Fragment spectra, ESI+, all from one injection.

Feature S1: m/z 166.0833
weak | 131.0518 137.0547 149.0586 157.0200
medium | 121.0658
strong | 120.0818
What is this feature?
Phenylalanine, NC(Cc1ccccc1)C(=O)O; C9H11NO2, [M+H]+. No standard was run. (p = 0.91). Observed at 0.7 min.
Chance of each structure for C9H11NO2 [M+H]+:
- Phenylalanine, NC(Cc1ccccc1)C(=O)O: 91%
- something else: 9%
Peaks:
- 149.0586 = C9H9O2+
- 121.0658 = C8H9O+
- 120.0818 = C8H10N+ phenylalanine immonium

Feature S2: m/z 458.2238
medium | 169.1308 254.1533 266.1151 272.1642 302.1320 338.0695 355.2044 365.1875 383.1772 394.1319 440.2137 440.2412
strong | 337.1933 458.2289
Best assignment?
The ion is C19H32N5O8+. This ion alone may not settle the call. (p = 0.91). Observed at 9.4 min.
Peaks:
- 458.2289 = C19H32N5O8+ precursor
- 440.2137 = C19H30N5O7+
- 365.1875 = C17H25N4O5+
- 302.1320 = C7H20N5O8+
- 266.1151 = C12H16N3O4+

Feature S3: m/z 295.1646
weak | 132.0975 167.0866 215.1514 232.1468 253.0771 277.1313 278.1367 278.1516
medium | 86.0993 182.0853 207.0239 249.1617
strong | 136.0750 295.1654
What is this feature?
C15H23N2O4+; most likely C15H22N2O4 as [M+H]+. No structure assigned. (p = 0.92). Observed at 9.8 min.
Chance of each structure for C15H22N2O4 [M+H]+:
- H-Tyr-Leu-OH, CC(C)CC(NC(=O)C(N)Cc1ccc(O)cc1)C(=O)O: 15%
- H-Tyr-Ile-OH, CCC(C)C(NC(=O)C(N)Cc1ccc(O)cc1)C(=O)O: 7%
- something else: 78%
Peaks:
- 295.1654 = C15H23N2O4+ precursor
- 249.1617 = C14H21N2O2+
- 167.0866 = C13H11+
- 136.0750 = C8H10NO+

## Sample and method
MS platform: TripleTOF 5600
Sample: run type: medium control; treatment: 1 M NaCl (optimal); method: TripleTOF 5600+ positive, Phenyl-Hexyl nanoLC; material: culture medium
Data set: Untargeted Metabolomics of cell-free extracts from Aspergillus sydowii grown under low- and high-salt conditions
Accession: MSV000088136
